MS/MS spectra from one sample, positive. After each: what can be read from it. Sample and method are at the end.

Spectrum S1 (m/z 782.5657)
(782.5693 60)[precursor]  (780.5471 9)  (724.5032 12)  (723.4946 42)[C39H73NaO8P+ loss of C3H9N]  (721.4987 4)  (647.4562 7)[C33H69NaO8P+]  (645.5541 5)[C38H78O5P+]  (612.3251 6)  (600.5122 11)  (599.4998 41)  (597.4882 6)  (578.5216 10)  (577.5169 15)  (575.5054 5)[C37H67O4+]  (501.3108 4)  (500.2063 5)  (483.2953 4)  (418.3000 4)  (185.0746 15)  (184.0733 100)  (147.0162 6)  (146.9818 36)[C2H5NaO4P+]
Which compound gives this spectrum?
The ion is C42H82NNaO8P+. Class: Glycerophospholipids. Eluted at 11.3 min.

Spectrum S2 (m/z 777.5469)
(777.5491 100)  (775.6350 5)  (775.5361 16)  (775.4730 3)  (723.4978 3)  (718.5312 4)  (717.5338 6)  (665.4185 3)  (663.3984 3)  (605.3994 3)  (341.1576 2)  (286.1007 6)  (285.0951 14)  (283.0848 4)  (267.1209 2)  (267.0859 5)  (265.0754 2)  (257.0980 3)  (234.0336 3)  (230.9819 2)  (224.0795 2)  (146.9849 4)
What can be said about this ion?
No annotation. Eluted at 12.1 min.

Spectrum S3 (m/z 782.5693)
(782.5646 29)[precursor]  (780.5439 9)  (726.4994 3)  (724.4926 6)  (723.4919 12)[C39H73NaO8P+ loss of C3H9N]  (721.4813 5)  (706.5510 12)  (705.5359 15)  (600.5015 8)  (599.4965 23)  (597.4930 8)  (593.4094 3)  (578.5764 2)  (578.5259 5)  (577.5151 9)  (356.0780 3)  (303.0450 3)  (277.1229 2)  (239.2388 3)  (185.0768 4)  (184.0737 100)  (146.9815 25)[C2H5NaO4P+]
Annotation?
The ion is C42H82NNaO8P+. Class: Glycerophospholipids. Eluted at 10.8 min.

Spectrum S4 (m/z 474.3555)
(474.3494 9)  (364.2296 5)  (363.2320 23)  (362.2328 100)[C21H32NO4+]  (355.3485 5)  (317.2258 10)  (316.2270 22)[C20H30NO2+]  (289.2334 11)  (288.2292 61)  (252.1161 5)  (250.1094 15)  (244.1412 5)  (232.1081 6)  (222.1113 28)[C12H16NO3+]  (206.1169 36)[C12H16NO2+]  (188.1919 7)  (172.1111 7)[C12H14N+]  (172.0222 8)  (171.1432 5)  (160.1131 82)[C11H14N+]  (158.0974 9)[C11H12N+]  (133.0838 6)
Best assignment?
The ion is C29H48NO4+. Eluted at 10.4 min.

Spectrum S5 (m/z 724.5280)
(722.5204 11)  (679.4808 6)  (585.5197 10)  (583.5117 6)[C39H67O3+]  (519.3643 7)  (365.2607 10)  (364.2584 25)[C18H39NO4P+]  (362.2749 30)  (361.2742 100)[C23H37O3+]  (340.3063 7)  (337.2656 13)  (336.1467 6)  (334.1256 6)  (330.2782 6)[C22H36NO+]  (290.1553 6)[C20H20NO+]  (280.2707 6)  (279.2642 21)  (241.1882 6)  (213.1622 7)[C16H21+]  (203.1770 11)[C15H23+]  (184.0737 6)  (164.0089 6)[C4H7NO4P+]
What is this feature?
The ion is C41H75NO7P+. Class: Glycerophospholipids. Eluted at 10.5 min.

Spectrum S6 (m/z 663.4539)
(663.4597 9)[precursor]  (659.5980 4)  (608.3961 19)  (607.5201 5)  (607.3934 37)[C38H56O4P+ loss of C4H8]  (561.4760 4)  (552.3301 28)  (551.3301 46)[C34H48O4P+]  (531.4070 6)  (529.4272 5)  (496.2657 23)  (495.2687 100)[C30H40O4P+]  (451.2330 4)  (439.2021 20)[C26H32O4P+]  (383.1604 4)  (377.1838 4)  (318.2148 4)  (313.0215 4)  (311.2971 12)  (310.2762 5)  (307.1099 4)  (137.0581 4)
Best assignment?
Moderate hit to Tris(2,4-di-tert-butylphenyl)phosphate, CC(C)(C)c1ccc(OP(=O)(Oc2ccc(C(C)(C)C)cc2C(C)(C)C)Oc2ccc(C(C)(C)C)cc2C(C)(C)C)c(C(C)(C)C)c1; C42H63O4P as [M+H]+. The formula is firmer than the structure. Compound class: Organic acids and derivatives / Organic phosphoric acids and derivatives. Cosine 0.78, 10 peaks. Eluted at 13.1 min.

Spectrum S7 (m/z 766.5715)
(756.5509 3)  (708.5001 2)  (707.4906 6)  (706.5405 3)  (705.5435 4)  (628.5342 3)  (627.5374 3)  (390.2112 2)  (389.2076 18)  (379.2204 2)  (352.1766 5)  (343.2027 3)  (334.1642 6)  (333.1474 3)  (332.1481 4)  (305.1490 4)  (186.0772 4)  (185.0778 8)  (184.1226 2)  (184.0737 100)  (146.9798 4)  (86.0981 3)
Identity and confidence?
The ion is C44H81NO7P+. Class: Glycerophospholipids. Eluted at 10.4 min.

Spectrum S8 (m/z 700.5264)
(685.4331 6)  (562.5318 9)  (561.5306 27)  (560.5101 7)[C33H71NO3P+]  (559.5132 5)  (364.2568 10)[C18H39NO4P+]  (362.2537 3)  (338.2781 26)  (337.2723 100)[C21H37O3+]  (313.2793 4)  (280.2694 6)  (279.2679 13)[C19H35O+]  (266.2834 9)[C18H36N+]  (263.2365 10)[C18H31O+]  (245.2396 4)  (184.1140 7)  (184.0736 63)  (137.0954 4)  (121.1030 10)  (107.0880 4)  (98.9823 3)  (95.0872 8)
Which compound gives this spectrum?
The ion is C39H75NO7P+. Class: Glycerophospholipids. Eluted at 13.2 min.

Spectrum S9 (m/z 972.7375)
(956.7214 6)  (955.8072 8)  (955.7341 7)  (954.7160 18)[C54H100NO12+ loss of H2O]  (792.6656 8)[C48H90NO7+]  (632.6580 6)  (631.6223 47)  (630.6193 100)[C42H80NO2+]  (614.6025 16)[C38H80NO4+]  (612.6019 18)[C42H78NO+]  (591.3352 6)[C29H51O12+]  (568.3230 7)  (561.3524 7)  (475.0156 9)  (460.1888 7)  (435.3064 6)  (375.3221 8)[C25H43O2+]  (365.1935 6)[C20H29O6+]  (283.2828 6)  (266.2743 8)  (265.2776 12)  (264.2694 45)[C18H34N+]
Annotation?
C54H102NO13+; most likely C54H101NO13 as [M+H]+. No structure assigned. Class: Sphingolipids. Eluted at 10.3 min.

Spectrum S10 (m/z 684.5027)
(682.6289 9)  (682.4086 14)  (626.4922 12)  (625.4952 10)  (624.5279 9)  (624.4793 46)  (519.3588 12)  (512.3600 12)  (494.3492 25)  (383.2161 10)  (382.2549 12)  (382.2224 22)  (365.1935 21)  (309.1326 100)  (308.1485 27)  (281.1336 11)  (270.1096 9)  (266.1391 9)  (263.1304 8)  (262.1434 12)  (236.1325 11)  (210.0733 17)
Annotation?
Unassigned. Eluted at 10.6 min.

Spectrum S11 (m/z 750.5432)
(611.5509 18)  (610.5250 17)[C37H73NO3P+]  (609.5237 24)[C41H69O3+]  (390.2793 41)  (389.3096 13)  (388.2951 14)  (387.2893 100)[C25H39O3+]  (364.2542 19)  (363.2826 16)  (362.2729 22)  (361.2748 89)[C23H37O3+]  (327.2288 44)  (325.2144 29)  (279.2661 26)[C19H35O+]  (269.2220 19)  (266.2954 13)  (255.2114 28)[C19H27+]  (253.1953 29)[C19H25+]  (211.1475 23)[C16H19+]  (173.1345 28)  (164.0103 16)[C4H7NO4P+]  (109.0979 14)
What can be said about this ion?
The ion is C43H77NO7P+. Class: Glycerophospholipids. Eluted at 10.4 min.

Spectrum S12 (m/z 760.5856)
(760.5846 10)[precursor]  (758.5629 5)  (757.5665 12)  (698.4824 3)  (574.4879 5)  (573.4819 3)  (185.0760 8)  (184.0733 100)[C5H15NO4P+]  (146.9826 4)[C4H4O4P+]  (124.9984 2)
Best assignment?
C42H83NO8P+; most likely C42H82NO8P as [M+H]+. No structure assigned. Class: Glycerophospholipids. Eluted at 12.1 min.

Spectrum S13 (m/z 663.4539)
(663.4477 12)[precursor]  (631.6243 2)  (609.4016 4)[C38H58O4P+ loss of C4H6]  (608.3915 14)  (607.3865 29)[C38H56O4P+ loss of C4H8]  (553.3335 2)  (552.3318 23)  (551.3283 66)[C34H48O4P+]  (497.2678 6)  (496.2679 30)  (495.5042 3)  (495.2665 100)[C30H40O4P+]  (495.1214 3)  (440.2108 8)  (439.2035 23)[C26H32O4P+]  (418.2548 3)  (384.1317 2)  (383.1367 7)[C22H24O4P+]  (363.1660 3)  (325.1703 2)  (307.1128 5)  (221.9209 2)
What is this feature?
Tris(2,4-di-tert-butylphenyl)phosphate, C42H63O4P, [M+H]+, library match (level 2). SMILES CC(C)(C)c1ccc(OP(=O)(Oc2ccc(C(C)(C)C)cc2C(C)(C)C)Oc2ccc(C(C)(C)C)cc2C(C)(C)C)c(C(C)(C)C)c1 Stereochemistry is not determined. Class: Organic acids and derivatives / Organic phosphoric acids and derivatives. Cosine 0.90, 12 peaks. Eluted at 13.1 min.

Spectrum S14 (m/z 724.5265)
(721.4976 9)  (583.5092 8)[C39H67O3+]  (519.3630 19)  (439.2059 7)  (365.2574 10)  (364.2611 38)  (363.2918 10)  (362.2800 27)  (361.2754 100)  (339.2941 8)  (337.2734 19)[C21H37O3+]  (334.1274 6)  (321.1481 8)  (288.2491 8)  (279.2697 30)[C19H35O+]  (269.2455 10)[C17H33O2+]  (267.2828 7)  (266.2835 10)[C18H36N+]  (203.1796 21)[C15H23+]  (189.1619 8)[C14H21+]  (184.0709 16)  (123.1198 8)
Which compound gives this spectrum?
The ion is C41H75NO7P+. Class: Glycerophospholipids. Eluted at 10.5 min.

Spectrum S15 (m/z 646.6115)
(629.6148 13)  (469.3418 11)  (464.2973 9)  (409.2977 8)  (391.3015 8)  (378.2216 17)  (337.2381 21)  (324.1936 10)  (309.2028 22)  (296.0020 8)  (286.1384 8)  (282.2811 17)  (266.1774 14)  (265.2705 20)  (264.2661 100)[C18H34N+]  (262.2509 62)[C18H32N+]  (255.1336 9)  (252.2685 15)[C17H34N+]  (250.2533 9)[C17H32N+]  (193.1223 26)[C12H17O2+]  (177.0868 78)  (149.0920 8)
Annotation?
Level 3: Cer 42:3;O2 | C42H79NO3 | [M+H]+. Sum composition; the individual chains are not resolved. Eluted at 10.9 min.

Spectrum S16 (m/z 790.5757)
(790.5798 100)[precursor]  (788.5972 11)  (787.5984 11)  (786.6165 10)  (786.5488 12)  (678.4382 8)  (548.4023 10)[C29H59NO6P+]  (506.3138 6)  (395.1254 6)  (369.1897 8)  (365.1977 6)  (351.1624 7)  (307.3012 7)[C21H39O+]  (287.0288 6)[C11H12O7P+]  (253.1062 6)  (249.1431 6)  (247.1714 6)  (226.9485 8)  (208.1067 6)  (184.1260 7)  (184.0717 86)[C5H15NO4P+]  (97.0981 6)
What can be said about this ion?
Level 3: PC O-38:7 | C46H80NO7P | [M+H]+. Only the total of carbons and double bonds is known. Eluted at 12.8 min.

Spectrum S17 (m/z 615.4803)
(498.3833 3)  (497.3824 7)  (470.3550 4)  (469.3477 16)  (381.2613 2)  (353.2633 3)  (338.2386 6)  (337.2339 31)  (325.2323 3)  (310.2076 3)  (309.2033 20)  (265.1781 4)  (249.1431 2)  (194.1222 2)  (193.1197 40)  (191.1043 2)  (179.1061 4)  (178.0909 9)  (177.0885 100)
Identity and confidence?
Not annotated. Eluted at 10.9 min.

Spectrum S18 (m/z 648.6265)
(645.5107 5)  (630.6094 8)  (612.5787 7)  (591.1934 5)  (519.3900 5)  (489.3682 4)  (457.2767 6)  (388.0748 6)  (362.9256 5)  (353.2299 4)  (345.1240 5)  (307.1856 5)  (307.1122 4)  (282.2754 11)  (265.2771 12)  (264.3028 8)  (264.2679 100)[C18H34N+]  (252.2713 10)  (206.0820 6)  (149.0232 4)  (123.0410 4)  (100.0925 5)
What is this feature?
Head-group and chain ions give ceramide: Cer 18:1;O2/24:1, C42H81NO3, [M+H]+. Double-bond positions are not determined. Eluted at 12.3 min.

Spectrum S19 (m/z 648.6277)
(645.6000 2)  (630.6197 6)[C42H80NO2+ loss of H2O]  (614.6157 2)  (612.6106 4)  (363.2822 2)  (315.2609 2)  (308.9905 2)  (283.2822 9)  (282.2783 30)[C18H36NO+]  (266.2803 2)  (265.2688 27)  (264.2681 100)[C18H34N+]  (259.1546 2)  (253.2733 2)  (252.2662 18)[C17H34N+]  (237.2437 3)  (191.1218 3)  (135.1197 3)  (124.0849 2)  (96.0594 2)
Identity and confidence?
ceramide; Cer 18:1;O2/24:1; C42H81NO3; [M+H]+. Double-bond positions are not determined. Eluted at 12.5 min.

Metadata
Organism or sample type: Homo sapiens
Acquired on: maXis
Preparation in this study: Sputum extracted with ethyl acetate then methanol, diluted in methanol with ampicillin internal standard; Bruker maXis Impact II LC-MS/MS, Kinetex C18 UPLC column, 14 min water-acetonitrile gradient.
Extract: ethyl acetate and methanol
Method: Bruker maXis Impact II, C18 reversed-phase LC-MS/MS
Material: sputum
Clinical group: cystic fibrosis
Dataset: Longitudinal CF Sputum Samples
Tags: Cystic Fibrosis
